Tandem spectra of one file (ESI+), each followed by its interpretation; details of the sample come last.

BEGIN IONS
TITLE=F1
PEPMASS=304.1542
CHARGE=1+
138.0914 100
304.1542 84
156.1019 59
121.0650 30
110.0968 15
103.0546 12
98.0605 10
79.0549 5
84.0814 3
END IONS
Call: Likely formula C17H21NO4 ([M+H]+, ion C17H22NO4+).
Peak formulas, by exact mass: 79.0549 C6H7+; 98.0605 C5H8NO+; 103.0546 C8H7+; 110.0968 C7H12N+; 121.0650 C8H9O+; 138.0914 C8H12NO+; 156.1019 C8H14NO2+; 304.1542 C17H22NO4+ precursor
Structure candidates for C17H21NO4 [M+H]+, most likely first: CN1C2CC(OC(=O)C(O)Cc3ccccc3)CC1C1OC12: 5%; CN1CCC(OC(=O)C(CO)c2ccccc2)CC1C1=CO1: 4%; CN1C2CC3CC1C(O3)C2OC(=O)C(CO)c1ccccc1 (in silico): 4%; none of these: 87%

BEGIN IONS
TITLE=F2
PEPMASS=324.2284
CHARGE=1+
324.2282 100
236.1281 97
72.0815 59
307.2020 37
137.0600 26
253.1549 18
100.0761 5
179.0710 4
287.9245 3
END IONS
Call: Likely formula C17H29N3O3 ([M+H]+, ion C17H30N3O3+). Class: Phenols.
Peak formulas, by exact mass: 72.0815 C4H10N+; 100.0761 C5H10NO+; 137.0600 C8H9O2+; 179.0710 C10H11O3+; 236.1281 C13H18NO3+; 253.1549 C13H21N2O3+; 307.2020 C17H27N2O3+; 324.2282 C17H30N3O3+ precursor
Structure candidates for C17H29N3O3 [M+H]+, most likely first: COc1cc(CCC(=O)NCCCNCCCCN)ccc1O (in silico): 19%; COc1cc(CCC(=O)NCCCCNCCCN)ccc1O (in silico): 3%; none of these: 78%

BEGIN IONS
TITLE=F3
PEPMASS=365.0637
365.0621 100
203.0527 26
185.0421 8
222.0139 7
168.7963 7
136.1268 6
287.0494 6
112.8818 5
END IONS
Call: Not annotated.

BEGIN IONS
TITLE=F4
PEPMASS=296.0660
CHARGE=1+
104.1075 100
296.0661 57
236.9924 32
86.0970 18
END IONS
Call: [M+K]+ of C8H20NO6P: Glycero-3-phosphocholine, C[N+](C)(C)CCOP(=O)([O-])OCC(O)CO. Class: Glycerophospholipids.
Peak formulas, by exact mass: 86.0970 C5H12N+; 104.1075 C5H14NO+ choline; 236.9924 C5H11KO6P+ (piece *CCOP(=O)([O-])OCC(O)CO); 296.0661 C8H20KNO6P+ precursor
Structure candidates for C8H20NO6P [M+K]+, most likely first: Glycero-3-phosphocholine, C[N+](C)(C)CCOP(=O)([O-])OCC(O)CO: 95%; none of these: 5%

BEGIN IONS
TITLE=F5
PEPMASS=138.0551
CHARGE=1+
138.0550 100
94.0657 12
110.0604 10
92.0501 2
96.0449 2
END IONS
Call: Ion formula C7H8NO2+; adduct and structure open. Class: Pyridines and derivatives.
Peak formulas, by exact mass: 92.0501 C6H6N+; 94.0657 C6H8N+; 96.0449 C5H6NO+; 110.0604 C6H8NO+; 138.0550 C7H8NO2+ precursor

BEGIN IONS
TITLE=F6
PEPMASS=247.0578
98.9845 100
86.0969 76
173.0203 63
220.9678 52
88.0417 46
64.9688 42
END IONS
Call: Not annotated.

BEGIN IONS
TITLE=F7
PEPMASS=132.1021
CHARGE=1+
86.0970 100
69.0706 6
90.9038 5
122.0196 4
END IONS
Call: Likely formula C6H13NO2 ([M+H]+, ion C6H14NO2+). Class: Carboxylic acids and derivatives.
Peak formulas, by exact mass: 69.0706 C5H9+; 86.0970 C5H12N+
Structure candidates for C6H13NO2 [M+H]+, most likely first: Leucine, CC(C)CC(N)C(=O)O: 32%; Norleucine, CCCCC(N)C(=O)O: 11%; none of these: 57%

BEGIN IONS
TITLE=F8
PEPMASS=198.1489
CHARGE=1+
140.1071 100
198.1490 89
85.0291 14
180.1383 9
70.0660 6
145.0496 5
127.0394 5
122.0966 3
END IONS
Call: Ion formula C11H20NO2+; adduct and structure open.
Peak formulas, by exact mass: 70.0660 C4H8N+; 85.0291 C4H5O2+; 140.1071 C8H14NO+; 180.1383 C11H18NO+; 198.1490 C11H20NO2+ precursor

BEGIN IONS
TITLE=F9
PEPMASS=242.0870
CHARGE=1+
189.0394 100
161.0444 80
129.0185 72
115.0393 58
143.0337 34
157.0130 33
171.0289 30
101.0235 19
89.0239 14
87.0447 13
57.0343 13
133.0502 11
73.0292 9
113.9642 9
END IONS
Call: Likely formula C7H12O8 ([M+NH4]+, ion C7H16NO8+).
Peak formulas, by exact mass: 57.0343 C3H5O+; 73.0292 C3H5O2+; 87.0447 C4H7O2+; 89.0239 C3H5O3+; 101.0235 C4H5O3+; 115.0393 C5H7O3+; 129.0185 C5H5O4+; 133.0502 C5H9O4+; 143.0337 C6H7O4+; 157.0130 C6H5O5+; 161.0444 C6H9O5+; 171.0289 C7H7O5+; 189.0394 C7H9O6+
Structure candidates for C7H12O8 [M+NH4]+, most likely first: 2,3,5-trihydroxy-4-methoxyhexanedioic acid, COC(C(O)C(=O)O)C(O)C(O)C(=O)O: 7%; 3,4,5,6-tetrahydroxy-4-methoxyoxane-2-carboxylic acid, COC1(O)C(O)C(O)OC(C(=O)O)C1O: 4%; 3,4,5,6-tetrahydroxy-3-methoxyoxane-2-carboxylic acid, COC1(O)C(C(=O)O)OC(O)C(O)C1O: 4%; 2,3,4-trihydroxy-5-methoxyhexanedioic acid, COC(C(=O)O)C(O)C(O)C(O)C(=O)O (in silico): 3%; none of these: 82%

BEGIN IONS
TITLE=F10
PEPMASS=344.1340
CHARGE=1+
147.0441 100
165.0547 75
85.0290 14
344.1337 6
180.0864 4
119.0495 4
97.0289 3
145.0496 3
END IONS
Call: Likely formula C15H18O8 ([M+NH4]+, ion C15H22NO8+).
Peak formulas, by exact mass: 85.0290 C4H5O2+; 147.0441 C9H7O2+; 165.0547 C9H9O3+; 344.1337 C15H22NO8+ precursor
Structure candidates for C15H18O8 [M+NH4]+, most likely first: O=C(O)C=Cc1ccc(OC2OC(CO)C(O)C(O)C2O)cc1: 30%; Coumaroyl Hexoside, O=C(C=Cc1ccc(O)cc1)OC1OC(CO)C(O)C(O)C1O: 8%; O=C(O)C=Cc1ccccc1OC1OC(CO)C(O)C(O)C1O: 5%; none of these: 57%

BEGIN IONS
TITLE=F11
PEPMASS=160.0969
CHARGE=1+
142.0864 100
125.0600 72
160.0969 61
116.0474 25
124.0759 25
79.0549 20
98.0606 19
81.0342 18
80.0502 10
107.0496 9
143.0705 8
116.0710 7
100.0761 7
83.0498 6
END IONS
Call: Ion formula C7H14NO3+; adduct and structure open.
Peak formulas, by exact mass: 79.0549 C6H7+; 80.0502 C5H6N+; 81.0342 C5H5O+; 83.0498 C5H7O+; 98.0606 C5H8NO+; 100.0761 C5H10NO+; 107.0496 C7H7O+; 116.0710 C5H10NO2+; 124.0759 C7H10NO+; 125.0600 C7H9O2+; 142.0864 C7H12NO2+; 143.0705 C7H11O3+; 160.0969 C7H14NO3+ precursor

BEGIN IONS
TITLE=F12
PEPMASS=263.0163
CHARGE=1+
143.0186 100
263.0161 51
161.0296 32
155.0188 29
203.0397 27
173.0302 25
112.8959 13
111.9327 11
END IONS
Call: Likely formula C7H12O8 ([M+K]+, ion C7H12KO8+). This ion alone may not settle the call.
Peak formulas, by exact mass: 143.0186 C2H7O7+; 155.0188 C3H7O7+; 173.0302 C3H9O8+; 263.0161 C7H12KO8+ precursor

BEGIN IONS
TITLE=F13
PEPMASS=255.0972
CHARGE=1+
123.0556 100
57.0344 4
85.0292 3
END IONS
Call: [M]+, C11H15N2O5, NC(=O)c1ccc[n+](C2OC(CO)C(O)C2O)c1, Nicotinamide riboside [level 2]. Compound class: Organic oxygen compounds / Organooxygen compounds.
Peak formulas, by exact mass: 57.0344 C3H5O+; 85.0292 C4H5O2+; 123.0556 C6H7N2O+

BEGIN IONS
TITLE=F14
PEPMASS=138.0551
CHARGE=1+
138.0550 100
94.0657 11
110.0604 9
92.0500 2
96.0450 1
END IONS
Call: Ion formula C7H8NO2+; adduct and structure open. Class: Pyridines and derivatives.
Peak formulas, by exact mass: 92.0500 C6H6N+; 94.0657 C6H8N+; 96.0450 C5H6NO+; 110.0604 C6H8NO+; 138.0550 C7H8NO2+ precursor

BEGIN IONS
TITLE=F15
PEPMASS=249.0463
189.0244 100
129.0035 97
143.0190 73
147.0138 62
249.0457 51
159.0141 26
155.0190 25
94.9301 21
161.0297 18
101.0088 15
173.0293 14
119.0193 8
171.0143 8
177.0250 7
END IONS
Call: Not annotated.

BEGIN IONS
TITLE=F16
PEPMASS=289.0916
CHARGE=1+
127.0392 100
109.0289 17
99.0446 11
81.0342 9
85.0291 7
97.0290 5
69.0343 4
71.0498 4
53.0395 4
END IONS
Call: Ion formula C12H17O8+; adduct and structure open.
Peak formulas, by exact mass: 69.0343 C4H5O+; 71.0498 C4H7O+; 81.0342 C5H5O+; 85.0291 C4H5O2+; 97.0290 C5H5O2+; 99.0446 C5H7O2+; 109.0289 C6H5O2+; 127.0392 C6H7O3+

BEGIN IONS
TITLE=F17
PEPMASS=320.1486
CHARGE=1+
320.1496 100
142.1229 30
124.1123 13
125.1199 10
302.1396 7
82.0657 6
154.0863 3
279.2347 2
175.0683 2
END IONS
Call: Level 4: C17H21NO5 | [M+H]+.
Peak formulas, by exact mass: 82.0657 C5H8N+; 124.1123 C8H14N+; 142.1229 C8H16NO+; 154.0863 C8H12NO2+; 302.1396 C17H20NO4+; 320.1496 C17H22NO5+ precursor

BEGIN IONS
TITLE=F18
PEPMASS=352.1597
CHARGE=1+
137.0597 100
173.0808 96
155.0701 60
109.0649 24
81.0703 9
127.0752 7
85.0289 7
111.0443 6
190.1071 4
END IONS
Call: Likely formula C14H22O9 ([M+NH4]+, ion C14H26NO9+).
Peak formulas, by exact mass: 81.0703 C6H9+; 85.0289 C4H5O2+; 109.0649 C7H9O+; 111.0443 C6H7O2+; 127.0752 C7H11O2+; 137.0597 C8H9O2+; 155.0701 C8H11O3+; 173.0808 C8H13O4+

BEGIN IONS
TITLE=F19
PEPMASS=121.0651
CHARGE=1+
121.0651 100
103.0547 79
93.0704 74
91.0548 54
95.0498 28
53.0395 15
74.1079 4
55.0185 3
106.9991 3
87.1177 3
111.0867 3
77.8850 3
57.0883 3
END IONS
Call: Ion formula C8H9O+; adduct and structure open. Class: Benzene and substituted derivatives.
Peak formulas, by exact mass: 53.0395 C4H5+; 55.0185 C3H3O+; 91.0548 C7H7+; 93.0704 C7H9+; 95.0498 C6H7O+; 103.0547 C8H7+; 121.0651 C8H9O+ precursor

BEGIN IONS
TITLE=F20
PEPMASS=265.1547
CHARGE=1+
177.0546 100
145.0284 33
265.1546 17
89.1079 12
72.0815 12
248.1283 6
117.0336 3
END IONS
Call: Putatively Feruloylputrescine (C14H20N2O3, [M+H]+): COc1cc(C=CC(=O)NCCCCN)ccc1O. Compound class: Phenylpropanoids and polyketides > Cinnamic acids and derivatives.
Peak formulas, by exact mass: 72.0815 C4H10N+ (piece *CCCCN); 89.1079 C4H13N2+ (piece *NCCCCN); 117.0336 C8H5O+; 145.0284 C9H5O2+; 177.0546 C10H9O3+ feruloyl acylium; 248.1283 C14H18NO3+; 265.1546 C14H21N2O3+ precursor

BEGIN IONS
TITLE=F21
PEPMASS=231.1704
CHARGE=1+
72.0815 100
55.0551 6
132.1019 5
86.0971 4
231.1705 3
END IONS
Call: Likely formula C11H22N2O3 ([M+H]+, ion C11H23N2O3+).
Peak formulas, by exact mass: 55.0551 C4H7+; 72.0815 C4H10N+; 86.0971 C5H12N+; 132.1019 C6H14NO2+; 231.1705 C11H23N2O3+ precursor
Structure candidates for C11H22N2O3 [M+H]+, most likely first: Valylleucine, CC(C)CC(NC(=O)C(N)C(C)C)C(=O)O: 8%; ValylIsoleucine, CCC(C)C(NC(=O)C(N)C(C)C)C(=O)O: 5%; none of these: 87%

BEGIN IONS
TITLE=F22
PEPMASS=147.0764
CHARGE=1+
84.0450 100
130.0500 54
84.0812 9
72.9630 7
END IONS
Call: C5H10N2O3, seen as [M+H]+. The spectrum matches Glutamine, N=C(O)CCC(N)C(=O)O (MSI level 2). Belongs to Organic acids and derivatives / Carboxylic acids and derivatives.
Peak formulas, by exact mass: 84.0450 C4H6NO+; 130.0500 C5H8NO3+

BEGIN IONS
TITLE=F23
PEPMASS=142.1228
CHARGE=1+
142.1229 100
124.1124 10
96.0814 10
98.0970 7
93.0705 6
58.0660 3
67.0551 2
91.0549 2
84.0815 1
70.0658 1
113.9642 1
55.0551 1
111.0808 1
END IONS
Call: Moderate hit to Tropine, CN1C2CCC1CC(O)C2; C8H15NO as [M+H]+. The formula is firmer than the structure. (Alkaloids and derivatives > Tropane alkaloids).
Peak formulas, by exact mass: 67.0551 C5H7+; 70.0658 C4H8N+; 93.0705 C7H9+; 96.0814 C6H10N+; 98.0970 C6H12N+; 124.1124 C8H14N+; 142.1229 C8H16NO+ precursor

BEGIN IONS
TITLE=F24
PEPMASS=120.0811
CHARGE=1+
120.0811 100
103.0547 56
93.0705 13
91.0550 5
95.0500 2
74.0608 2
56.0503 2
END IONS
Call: Ion formula C8H10N+; adduct and structure open.
Peak formulas, by exact mass: 91.0550 C7H7+; 93.0705 C7H9+; 103.0547 C8H7+; 120.0811 C8H10N+ precursor

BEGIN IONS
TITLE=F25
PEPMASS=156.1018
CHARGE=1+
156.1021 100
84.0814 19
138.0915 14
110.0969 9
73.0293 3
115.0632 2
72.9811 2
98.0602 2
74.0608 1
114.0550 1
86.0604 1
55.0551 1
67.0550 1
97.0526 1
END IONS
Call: [M+H]+ of C8H13NO2. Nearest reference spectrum Scopine, CN1C2CC(O)CC1C1OC12; the fit is partial, so an isomer is as likely.
Peak formulas, by exact mass: 55.0551 C4H7+; 67.0550 C5H7+; 73.0293 C3H5O2+; 74.0608 C3H8NO+; 84.0814 C5H10N+; 86.0604 C4H8NO+; 98.0602 C5H8NO+; 110.0969 C7H12N+; 114.0550 C5H8NO2+; 138.0915 C8H12NO+; 156.1021 C8H14NO2+ precursor

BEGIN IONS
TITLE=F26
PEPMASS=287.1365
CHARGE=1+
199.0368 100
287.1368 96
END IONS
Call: Likely formula C14H20N2O3 ([M+Na]+, ion C14H20N2NaO3+). Class: Benzene and substituted derivatives.
Peak formulas, by exact mass: 199.0368 C10H8NaO3+; 287.1368 C14H20N2NaO3+ precursor

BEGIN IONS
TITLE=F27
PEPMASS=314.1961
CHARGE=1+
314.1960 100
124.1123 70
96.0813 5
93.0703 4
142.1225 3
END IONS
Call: Best ion formula, uncertain: C16H28NO5+.
Peak formulas, by exact mass: 93.0703 C7H9+; 96.0813 C6H10N+; 124.1123 C8H14N+; 314.1960 C16H28NO5+ precursor

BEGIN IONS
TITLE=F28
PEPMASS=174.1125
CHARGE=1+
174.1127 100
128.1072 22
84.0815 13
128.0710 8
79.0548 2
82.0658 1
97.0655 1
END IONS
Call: Likely formula C8H15NO3 ([M+H]+, ion C8H16NO3+).
Peak formulas, by exact mass: 79.0548 C6H7+; 82.0658 C5H8N+; 84.0815 C5H10N+; 97.0655 C6H9O+; 128.0710 C6H10NO2+; 128.1072 C7H14NO+; 174.1127 C8H16NO3+ precursor

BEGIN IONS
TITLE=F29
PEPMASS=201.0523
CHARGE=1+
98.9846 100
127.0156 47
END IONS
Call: Likely formula C5H13O6P ([M+H]+, ion C5H14O6P+).
Peak formulas, by exact mass: 98.9846 H4O4P+; 127.0156 C2H8O4P+
Structure candidates for C5H13O6P [M+H]+, most likely first: 2,3-dihydroxypropyl ethyl hydrogen phosphate, CCOP(=O)(O)OCC(O)CO: 39%; 1,3-dihydroxypropan-2-yl ethyl hydrogen phosphate, CCOP(=O)(O)OC(CO)CO: 19%; none of these: 42%

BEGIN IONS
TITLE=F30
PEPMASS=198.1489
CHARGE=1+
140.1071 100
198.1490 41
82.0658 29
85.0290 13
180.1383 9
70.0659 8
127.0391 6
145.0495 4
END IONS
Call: Ion formula C11H20NO2+; adduct and structure open.
Peak formulas, by exact mass: 70.0659 C4H8N+; 82.0658 C5H8N+; 85.0290 C4H5O2+; 140.1071 C8H14NO+; 180.1383 C11H18NO+; 198.1490 C11H20NO2+ precursor
